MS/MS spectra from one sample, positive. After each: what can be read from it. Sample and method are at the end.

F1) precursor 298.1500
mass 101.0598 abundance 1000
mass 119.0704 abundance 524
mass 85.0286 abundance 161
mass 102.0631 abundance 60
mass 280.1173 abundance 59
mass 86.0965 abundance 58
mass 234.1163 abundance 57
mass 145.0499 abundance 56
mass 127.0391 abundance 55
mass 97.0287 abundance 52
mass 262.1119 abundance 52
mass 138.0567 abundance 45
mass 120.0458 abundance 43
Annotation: C11H24NO8+; most likely C11H20O8 as [M+NH4]+. No structure assigned. (p = 0.99). tR 40 s.
Assigned peaks: m/z 145.0499 C6H9O4+ | m/z 127.0391 C6H7O3+ | m/z 119.0704 C5H11O3+ | m/z 101.0598 C5H9O2+ | m/z 97.0287 C5H5O2+ | m/z 85.0286 C4H5O2+
Structure candidates for C11H20O8 [M+NH4]+, most likely first: COC(=O)CCCOC1OC(CO)C(O)C(O)C1O 7% | O=C(O)CCCCOC1OC(CO)C(O)C(O)C1O (in silico) 4% | something else 89%

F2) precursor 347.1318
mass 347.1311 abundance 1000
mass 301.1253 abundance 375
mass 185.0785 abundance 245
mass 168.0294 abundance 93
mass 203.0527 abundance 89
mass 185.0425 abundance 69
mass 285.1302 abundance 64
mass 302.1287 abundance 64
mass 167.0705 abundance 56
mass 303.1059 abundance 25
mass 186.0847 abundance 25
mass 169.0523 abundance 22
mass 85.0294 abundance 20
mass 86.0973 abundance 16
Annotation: C13H24NaO9+; most likely C13H24O9 as [M+Na]+. No structure assigned. (p = 0.97). tR 58 s.
Assigned peaks: m/z 347.1311 precursor | m/z 301.1253 C12H22NaO7+ | m/z 285.1302 C12H22NaO6+ | m/z 203.0527 C6H12NaO6+ | m/z 185.0785 C7H14NaO4+ | m/z 185.0425 C6H10NaO5+ | m/z 167.0705 C9H11O3+ | m/z 85.0294 C4H5O2+

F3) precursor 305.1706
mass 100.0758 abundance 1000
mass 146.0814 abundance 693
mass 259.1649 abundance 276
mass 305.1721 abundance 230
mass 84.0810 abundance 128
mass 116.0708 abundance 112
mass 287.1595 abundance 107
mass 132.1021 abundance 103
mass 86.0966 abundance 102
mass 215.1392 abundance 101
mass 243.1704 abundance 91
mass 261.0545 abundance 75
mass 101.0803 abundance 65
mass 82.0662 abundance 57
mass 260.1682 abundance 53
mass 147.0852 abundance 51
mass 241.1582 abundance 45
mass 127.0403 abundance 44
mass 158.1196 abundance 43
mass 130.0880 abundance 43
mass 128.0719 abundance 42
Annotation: C13H25N2O6+; most likely C13H24N2O6 as [M+H]+. No structure assigned. (p = 0.97). tR 62 s.
Assigned peaks: m/z 305.1721 precursor | m/z 287.1595 C13H23N2O5+ | m/z 259.1649 C12H23N2O4+ | m/z 243.1704 C12H23N2O3+ | m/z 215.1392 C10H19N2O3+ | m/z 146.0814 C6H12NO3+ | m/z 132.1021 C6H14NO2+ | m/z 116.0708 C5H10NO2+ | m/z 100.0758 C5H10NO+ | m/z 86.0966 C5H12N+ | m/z 84.0810 C5H10N+ | m/z 82.0662 C5H8N+
Structure candidates for C13H24N2O6 [M+H]+, most likely first: CCC(C)C(NC(=O)C(NC(C)C(=O)O)C(C)O)C(=O)O (in silico) 5% | CCC(C)C(NC(=O)C(C)NC(C(=O)O)C(C)O)C(=O)O (in silico) 5% | something else 90%

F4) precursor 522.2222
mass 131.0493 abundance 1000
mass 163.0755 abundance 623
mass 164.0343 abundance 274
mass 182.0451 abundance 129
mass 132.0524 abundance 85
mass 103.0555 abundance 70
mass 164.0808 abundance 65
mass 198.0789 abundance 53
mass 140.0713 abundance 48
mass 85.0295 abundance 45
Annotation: The ion is C22H36NO13+. (p = 1.00). tR 80 s.
Assigned peaks: m/z 182.0451 C8H8NO4+ | m/z 164.0343 C8H6NO3+ | m/z 163.0755 C10H11O2+ | m/z 131.0493 C9H7O+ | m/z 85.0295 C4H5O2+

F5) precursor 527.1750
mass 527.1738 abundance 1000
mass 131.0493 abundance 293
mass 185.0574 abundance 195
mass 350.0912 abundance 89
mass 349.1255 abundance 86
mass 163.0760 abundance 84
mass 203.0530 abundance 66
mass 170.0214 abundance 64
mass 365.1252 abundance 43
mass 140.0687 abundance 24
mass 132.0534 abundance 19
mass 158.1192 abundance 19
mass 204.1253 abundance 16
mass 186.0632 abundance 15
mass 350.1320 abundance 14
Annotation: C22H32NaO13+; most likely C22H32O13 as [M+Na]+. No structure assigned. (p = 0.96). tR 82 s.
Assigned peaks: m/z 527.1738 precursor | m/z 365.1252 C18H21O8+ | m/z 349.1255 C16H22NaO7+ | m/z 203.0530 C6H12NaO6+ | m/z 185.0574 C10H10NaO2+ | m/z 170.0214 C7H6O5+• | m/z 163.0760 C10H11O2+ | m/z 131.0493 C9H7O+

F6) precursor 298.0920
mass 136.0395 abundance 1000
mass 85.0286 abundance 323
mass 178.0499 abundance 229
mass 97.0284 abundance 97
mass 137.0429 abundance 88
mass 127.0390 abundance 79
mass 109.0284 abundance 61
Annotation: C13H16NO7+; most likely C13H15NO7 as [M+H]+. No structure assigned. (p = 0.76). tR 82 s.
Assigned peaks: m/z 178.0499 C9H8NO3+ | m/z 136.0395 C7H6NO2+ | m/z 127.0390 C6H7O3+ | m/z 109.0284 C6H5O2+ | m/z 97.0284 C5H5O2+ | m/z 85.0286 C4H5O2+
Structure candidates for C13H15NO7 [M+H]+, most likely first: O=c1oc2ccccc2n1C1OC(CO)C(O)C(O)C1O 30% | O=C1OC2C(O)C(O)C(CO)OC2N1c1ccccc1O 25% | something else 45%

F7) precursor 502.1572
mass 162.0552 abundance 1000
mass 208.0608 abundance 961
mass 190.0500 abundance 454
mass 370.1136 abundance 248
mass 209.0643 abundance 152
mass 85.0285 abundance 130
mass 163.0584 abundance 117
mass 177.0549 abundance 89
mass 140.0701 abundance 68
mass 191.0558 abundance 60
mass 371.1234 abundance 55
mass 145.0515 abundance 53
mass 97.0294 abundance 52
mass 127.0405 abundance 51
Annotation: C21H28NO13+; most likely C21H27NO13 as [M+H]+. No structure assigned. Class: Indoles and derivatives. (p = 0.99). tR 97 s.
Assigned peaks: m/z 370.1136 C16H20NO9+ | m/z 208.0608 C10H10NO4+ | m/z 190.0500 C10H8NO3+ | m/z 177.0549 C10H9O3+ | m/z 162.0552 C9H8NO2+ | m/z 140.0701 C7H10NO2+ | m/z 97.0294 C5H5O2+ | m/z 85.0285 C4H5O2+

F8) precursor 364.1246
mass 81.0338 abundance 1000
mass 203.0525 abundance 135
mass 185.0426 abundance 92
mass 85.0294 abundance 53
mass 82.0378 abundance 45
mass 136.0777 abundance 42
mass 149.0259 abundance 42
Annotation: C14H22NO10+; most likely C14H18O10 as [M+NH4]+. No structure assigned. Class: Organooxygen compounds. (p = 0.94). tR 105 s.
Assigned peaks: m/z 85.0294 C4H5O2+ | m/z 81.0338 C5H5O+
Structure candidates for C14H18O10 [M+NH4]+, most likely first: O=C(O)CC(=O)OCC1OC(OCc2ccco2)C(O)C(O)C1O (in silico) 16% | something else 84%

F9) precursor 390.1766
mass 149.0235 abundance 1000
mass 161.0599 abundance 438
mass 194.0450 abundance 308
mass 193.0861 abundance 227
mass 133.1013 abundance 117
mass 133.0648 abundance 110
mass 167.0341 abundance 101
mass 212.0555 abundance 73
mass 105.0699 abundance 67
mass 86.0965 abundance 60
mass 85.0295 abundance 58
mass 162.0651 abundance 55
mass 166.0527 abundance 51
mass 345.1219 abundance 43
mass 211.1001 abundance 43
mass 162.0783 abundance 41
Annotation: The ion is C17H28NO9+. (p = 1.00). tR 106 s.
Assigned peaks: m/z 212.0555 C9H10NO5+ | m/z 194.0450 C9H8NO4+ | m/z 193.0861 C11H13O3+ | m/z 167.0341 C8H7O4+ | m/z 161.0599 C10H9O2+ | m/z 149.0235 C8H5O3+ | m/z 133.1013 C10H13+ | m/z 133.0648 C9H9O+ | m/z 105.0699 C8H9+ | m/z 85.0295 C4H5O2+

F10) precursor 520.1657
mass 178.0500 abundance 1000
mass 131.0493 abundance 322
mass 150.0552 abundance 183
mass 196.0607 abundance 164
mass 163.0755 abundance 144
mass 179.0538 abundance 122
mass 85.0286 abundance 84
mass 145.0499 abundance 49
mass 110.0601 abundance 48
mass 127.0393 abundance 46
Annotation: The ion is C21H30NO14+. (p = 1.00). tR 107 s.
Assigned peaks: m/z 196.0607 C9H10NO4+ | m/z 178.0500 C9H8NO3+ | m/z 163.0755 C10H11O2+ | m/z 150.0552 C8H8NO2+ | m/z 145.0499 C6H9O4+ | m/z 131.0493 C9H7O+ | m/z 127.0393 C6H7O3+ | m/z 110.0601 C6H8NO+ | m/z 85.0286 C4H5O2+

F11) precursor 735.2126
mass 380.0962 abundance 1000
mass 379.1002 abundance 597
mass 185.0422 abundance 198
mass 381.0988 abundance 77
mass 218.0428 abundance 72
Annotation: The ion is C32H40NaO18+. (p = 0.93). tR 114 s.
Assigned peaks: m/z 380.0962 C14H20O12+• | m/z 185.0422 C6H10NaO5+

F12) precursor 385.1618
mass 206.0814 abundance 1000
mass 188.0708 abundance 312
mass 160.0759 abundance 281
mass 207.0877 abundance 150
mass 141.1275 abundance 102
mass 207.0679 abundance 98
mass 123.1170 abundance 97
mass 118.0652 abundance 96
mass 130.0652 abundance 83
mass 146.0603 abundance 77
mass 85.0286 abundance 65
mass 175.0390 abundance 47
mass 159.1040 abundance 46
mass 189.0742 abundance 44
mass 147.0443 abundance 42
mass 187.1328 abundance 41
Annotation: C17H25N2O8+; most likely C17H21NO8 as [M+NH4]+. No structure assigned. (p = 0.97). tR 130 s.
Assigned peaks: m/z 206.0814 C11H12NO3+ | m/z 188.0708 C11H10NO2+ | m/z 187.1328 C10H19O3+ | m/z 175.0390 C10H7O3+ | m/z 160.0759 C10H10NO+ | m/z 147.0443 C9H7O2+ | m/z 146.0603 C9H8NO+ | m/z 141.1275 C9H17O+ | m/z 130.0652 C9H8N+ | m/z 123.1170 C9H15+ | m/z 118.0652 C8H8N+ | m/z 85.0286 C4H5O2+
Structure candidates for C17H21NO8 [M+NH4]+, most likely first: O=C(O)C(Cc1c[nH]c2ccccc12)OC1OC(CO)C(O)C(O)C1O (in silico) 12% | something else 88%

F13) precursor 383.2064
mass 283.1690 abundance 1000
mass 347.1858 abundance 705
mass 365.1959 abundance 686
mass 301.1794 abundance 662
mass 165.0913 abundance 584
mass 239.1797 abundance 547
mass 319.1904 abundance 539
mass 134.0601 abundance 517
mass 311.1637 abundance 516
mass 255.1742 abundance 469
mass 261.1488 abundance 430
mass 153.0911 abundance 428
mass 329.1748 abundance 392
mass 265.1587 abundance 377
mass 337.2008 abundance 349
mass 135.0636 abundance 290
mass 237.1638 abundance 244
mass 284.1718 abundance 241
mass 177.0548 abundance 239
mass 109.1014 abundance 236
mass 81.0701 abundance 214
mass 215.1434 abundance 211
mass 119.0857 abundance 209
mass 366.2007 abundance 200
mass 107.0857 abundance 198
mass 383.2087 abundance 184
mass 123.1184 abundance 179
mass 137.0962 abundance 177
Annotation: Best ion formula, uncertain: C20H31O7+. (p = 0.79). tR 135 s.
Assigned peaks: m/z 383.2087 precursor | m/z 365.1959 C20H29O6+ | m/z 347.1858 C20H27O5+ | m/z 337.2008 C19H29O5+ | m/z 329.1748 C20H25O4+ | m/z 319.1904 C19H27O4+ | m/z 311.1637 C20H23O3+ | m/z 301.1794 C19H25O3+ | m/z 283.1690 C19H23O2+ | m/z 265.1587 C19H21O+ | m/z 261.1488 C16H21O3+ | m/z 255.1742 C18H23O+ | m/z 239.1797 C18H23+ | m/z 237.1638 C18H21+ | m/z 215.1434 C15H19O+ | m/z 177.0548 C10H9O3+ | m/z 165.0913 C10H13O2+ | m/z 153.0911 C9H13O2+ | m/z 137.0962 C9H13O+ | m/z 119.0857 C9H11+ | m/z 109.1014 C8H13+ | m/z 107.0857 C8H11+ | m/z 81.0701 C6H9+

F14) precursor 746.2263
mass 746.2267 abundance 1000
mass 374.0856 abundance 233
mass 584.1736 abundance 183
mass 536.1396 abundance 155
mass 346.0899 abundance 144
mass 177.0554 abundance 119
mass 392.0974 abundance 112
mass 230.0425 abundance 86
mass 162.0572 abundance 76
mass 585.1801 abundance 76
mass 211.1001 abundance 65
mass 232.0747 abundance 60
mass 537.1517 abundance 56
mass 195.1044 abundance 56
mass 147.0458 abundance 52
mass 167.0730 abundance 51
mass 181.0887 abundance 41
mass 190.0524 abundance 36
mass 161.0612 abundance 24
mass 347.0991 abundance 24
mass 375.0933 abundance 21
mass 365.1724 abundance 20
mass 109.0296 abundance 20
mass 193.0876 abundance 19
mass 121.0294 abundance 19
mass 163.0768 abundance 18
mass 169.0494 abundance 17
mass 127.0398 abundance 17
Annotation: C33H41NNaO17+; most likely C33H41NO17 as [M+Na]+. No structure assigned. (p = 0.90). tR 138 s.
Assigned peaks: m/z 746.2267 precursor | m/z 584.1736 C27H31NNaO12+ | m/z 375.0933 C15H19O11+ | m/z 365.1724 C21H26NaO4+ | m/z 347.0991 C14H19O10+ | m/z 230.0425 C10H9NNaO4+ | m/z 211.1001 C14H13NO+• | m/z 195.1044 C14H13N+• | m/z 181.0887 C13H11N+• | m/z 177.0554 C10H9O3+ | m/z 169.0494 C8H9O4+ | m/z 167.0730 C12H9N+• | m/z 127.0398 C6H7O3+ | m/z 121.0294 C7H5O2+ | m/z 109.0296 C6H5O2+

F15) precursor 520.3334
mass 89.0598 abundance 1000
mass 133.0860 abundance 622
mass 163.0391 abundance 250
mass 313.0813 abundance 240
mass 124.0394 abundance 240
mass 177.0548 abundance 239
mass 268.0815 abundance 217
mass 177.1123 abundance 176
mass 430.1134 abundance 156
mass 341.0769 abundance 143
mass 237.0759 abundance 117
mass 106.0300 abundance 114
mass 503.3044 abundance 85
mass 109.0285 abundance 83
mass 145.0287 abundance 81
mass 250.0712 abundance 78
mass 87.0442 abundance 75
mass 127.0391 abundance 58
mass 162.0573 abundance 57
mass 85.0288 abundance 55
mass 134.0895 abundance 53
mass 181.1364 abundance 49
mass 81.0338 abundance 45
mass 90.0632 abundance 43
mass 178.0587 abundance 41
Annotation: The ion is C22H50NO12+. (p = 0.98). tR 138 s.
Assigned peaks: m/z 503.3044 C22H47O12+ | m/z 237.0759 C12H13O5+ | m/z 177.1123 C8H17O4+ | m/z 177.0548 C10H9O3+ | m/z 163.0391 C9H7O3+ | m/z 145.0287 C9H5O2+ | m/z 133.0860 C6H13O3+ | m/z 127.0391 C6H7O3+ | m/z 109.0285 C6H5O2+ | m/z 89.0598 C4H9O2+ | m/z 87.0442 C4H7O2+ | m/z 85.0288 C4H5O2+ | m/z 81.0338 C5H5O+

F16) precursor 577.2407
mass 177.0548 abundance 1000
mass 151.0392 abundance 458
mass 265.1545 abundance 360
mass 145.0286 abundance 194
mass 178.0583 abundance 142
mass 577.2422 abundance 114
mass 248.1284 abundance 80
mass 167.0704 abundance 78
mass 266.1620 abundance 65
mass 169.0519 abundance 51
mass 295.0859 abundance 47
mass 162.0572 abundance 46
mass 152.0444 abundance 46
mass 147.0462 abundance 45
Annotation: The ion is C28H37N2O11+. (p = 0.98). tR 139 s.
Assigned peaks: m/z 577.2422 precursor | m/z 295.0859 C20H11N2O+ | m/z 265.1545 C14H21N2O3+ | m/z 248.1284 C14H18NO3+ | m/z 177.0548 C10H9O3+ | m/z 167.0704 C9H11O3+ | m/z 151.0392 C8H7O3+ | m/z 145.0286 C9H5O2+

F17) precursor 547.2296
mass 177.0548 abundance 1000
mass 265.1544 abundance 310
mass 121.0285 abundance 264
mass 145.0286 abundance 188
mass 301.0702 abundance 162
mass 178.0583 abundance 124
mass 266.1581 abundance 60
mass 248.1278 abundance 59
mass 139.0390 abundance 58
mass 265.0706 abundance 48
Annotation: C27H35N2O10+; most likely C27H34N2O10 as [M+H]+. No structure assigned. (p = 0.98). tR 140 s.
Assigned peaks: m/z 301.0702 C16H13O6+ | m/z 265.1544 C14H21N2O3+ | m/z 265.0706 C13H13O6+ | m/z 248.1278 C14H18NO3+ | m/z 177.0548 C10H9O3+ | m/z 145.0286 C9H5O2+ | m/z 139.0390 C7H7O3+ | m/z 121.0285 C7H5O2+
Structure candidates for C27H34N2O10 [M+H]+, most likely first: COc1cc(C=CC(=O)NCCCCN)ccc1OC1OC(COC(=O)c2ccc(O)cc2)C(O)C(O)C1O (in silico) 20% | something else 80%

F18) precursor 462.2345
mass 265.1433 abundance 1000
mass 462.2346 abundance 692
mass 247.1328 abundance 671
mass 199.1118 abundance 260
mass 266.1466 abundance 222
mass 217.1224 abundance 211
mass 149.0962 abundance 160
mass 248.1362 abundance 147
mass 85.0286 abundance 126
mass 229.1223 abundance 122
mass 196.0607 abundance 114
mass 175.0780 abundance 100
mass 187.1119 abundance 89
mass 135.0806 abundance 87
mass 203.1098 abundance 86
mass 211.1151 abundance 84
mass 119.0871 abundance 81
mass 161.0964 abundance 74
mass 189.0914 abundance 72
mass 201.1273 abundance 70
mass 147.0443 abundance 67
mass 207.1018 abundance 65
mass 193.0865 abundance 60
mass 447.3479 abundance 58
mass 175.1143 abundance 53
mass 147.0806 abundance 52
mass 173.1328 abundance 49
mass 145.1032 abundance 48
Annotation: C21H36NO10+; most likely C21H32O10 as [M+NH4]+. No structure assigned. (p = 0.96). tR 143 s.
Assigned peaks: m/z 462.2346 precursor | m/z 265.1433 C15H21O4+ | m/z 247.1328 C15H19O3+ | m/z 229.1223 C15H17O2+ | m/z 217.1224 C14H17O2+ | m/z 207.1018 C12H15O3+ | m/z 201.1273 C14H17O+ | m/z 199.1118 C14H15O+ | m/z 196.0607 C9H10NO4+ | m/z 193.0865 C11H13O3+ | m/z 189.0914 C12H13O2+ | m/z 187.1119 C13H15O+ | m/z 173.1328 C13H17+ | m/z 161.0964 C11H13O+ | m/z 149.0962 C10H13O+ | m/z 147.0806 C10H11O+ | m/z 147.0443 C9H7O2+ | m/z 135.0806 C9H11O+ | m/z 85.0286 C4H5O2+
Structure candidates for C21H32O10 [M+NH4]+, most likely first: dihydrophaseic acid 4-O-glucoside, CC(C=CC1(O)C2(C)COC1(C)CC(OC1OC(CO)C(O)C(O)C1O)C2)=CC(=O)O 27% | CC1C2(OC3OC(CO)C(O)C(O)C3O)CC34CC(=O)OC3(CC(O)C4C)C1(C)CO2 5% | something else 68%

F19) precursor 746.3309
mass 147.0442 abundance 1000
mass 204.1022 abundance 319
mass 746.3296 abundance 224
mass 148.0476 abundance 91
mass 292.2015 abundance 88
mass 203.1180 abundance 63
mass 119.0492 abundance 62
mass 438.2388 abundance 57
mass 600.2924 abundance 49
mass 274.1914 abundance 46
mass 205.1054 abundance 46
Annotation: C40H48N3O11+; most likely C40H47N3O11 as [M+H]+. No structure assigned. (p = 0.94). tR 165 s.
Assigned peaks: m/z 746.3296 precursor | m/z 438.2388 C25H32N3O4+ | m/z 292.2015 C16H26N3O2+ | m/z 274.1914 C16H24N3O+ | m/z 204.1022 C12H14NO2+ | m/z 203.1180 C12H15N2O+ | m/z 147.0442 C9H7O2+ | m/z 119.0492 C8H7O+

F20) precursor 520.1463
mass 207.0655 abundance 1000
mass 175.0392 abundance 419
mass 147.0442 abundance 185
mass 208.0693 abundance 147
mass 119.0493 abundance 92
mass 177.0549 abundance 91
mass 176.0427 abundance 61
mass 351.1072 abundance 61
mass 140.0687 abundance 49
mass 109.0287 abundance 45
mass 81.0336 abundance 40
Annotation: The ion is C24H26NO12+. (p = 0.97). tR 166 s.
Assigned peaks: m/z 351.1072 C17H19O8+ | m/z 207.0655 C11H11O4+ | m/z 177.0549 C10H9O3+ | m/z 175.0392 C10H7O3+ | m/z 147.0442 C9H7O2+ | m/z 119.0493 C8H7O+ | m/z 109.0287 C6H5O2+ | m/z 81.0336 C5H5O+

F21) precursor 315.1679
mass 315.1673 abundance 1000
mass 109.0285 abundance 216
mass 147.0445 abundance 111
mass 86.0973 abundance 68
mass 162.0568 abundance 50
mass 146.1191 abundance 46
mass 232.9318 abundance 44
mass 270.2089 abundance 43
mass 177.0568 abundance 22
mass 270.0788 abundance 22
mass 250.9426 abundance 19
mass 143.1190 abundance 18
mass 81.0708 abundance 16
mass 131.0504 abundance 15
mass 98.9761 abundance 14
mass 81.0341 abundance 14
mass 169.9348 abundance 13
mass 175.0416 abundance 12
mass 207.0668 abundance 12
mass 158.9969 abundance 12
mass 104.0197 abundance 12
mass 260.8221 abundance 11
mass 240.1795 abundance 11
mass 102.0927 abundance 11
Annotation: C16H24N2NaO3+; most likely C16H24N2O3 as [M+Na]+. No structure assigned. This ion alone may not settle the call. (p = 0.93). tR 169 s.
Assigned peaks: m/z 315.1673 precursor | m/z 147.0445 C9H7O2+ | m/z 143.1190 C7H15N2O+ | m/z 109.0285 C6H5O2+ | m/z 86.0973 C5H12N+ | m/z 81.0708 C6H9+ | m/z 81.0341 C5H5O+

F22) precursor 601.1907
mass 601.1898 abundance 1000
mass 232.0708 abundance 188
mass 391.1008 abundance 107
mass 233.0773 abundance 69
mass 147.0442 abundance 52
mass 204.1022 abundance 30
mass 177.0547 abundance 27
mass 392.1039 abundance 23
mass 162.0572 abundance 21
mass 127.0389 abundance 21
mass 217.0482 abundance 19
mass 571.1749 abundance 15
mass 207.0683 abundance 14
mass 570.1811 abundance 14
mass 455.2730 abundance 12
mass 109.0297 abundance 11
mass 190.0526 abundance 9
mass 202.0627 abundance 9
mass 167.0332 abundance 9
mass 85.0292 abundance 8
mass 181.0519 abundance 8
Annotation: C28H34NaO13+; most likely C28H34O13 as [M+Na]+. No structure assigned. (p = 0.92). tR 169 s.
Assigned peaks: m/z 601.1898 precursor | m/z 571.1749 C27H32NaO12+ | m/z 233.0773 C11H14NaO4+ | m/z 232.0708 C11H13NaO4+• | m/z 177.0547 C10H9O3+ | m/z 167.0332 C8H7O4+ | m/z 147.0442 C9H7O2+ | m/z 127.0389 C6H7O3+ | m/z 85.0292 C4H5O2+
Structure candidates for C28H34O13 [M+Na]+, most likely first: COc1cc(C=CC(=O)OCC2OC(Oc3c(OC)cc(C=CCO)cc3OC)C(O)C(O)C2O)cc(OC)c1O (in silico) 21% | something else 79%

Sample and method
Species: Zea mays
Acquired on: Q-Exactive
Preparation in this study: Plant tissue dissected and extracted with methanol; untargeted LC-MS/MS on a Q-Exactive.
Material: corn plant tissue
Treatment: untreated control
Extract: methanol
Dataset: Corn-Bacillus Interaction V
Tags: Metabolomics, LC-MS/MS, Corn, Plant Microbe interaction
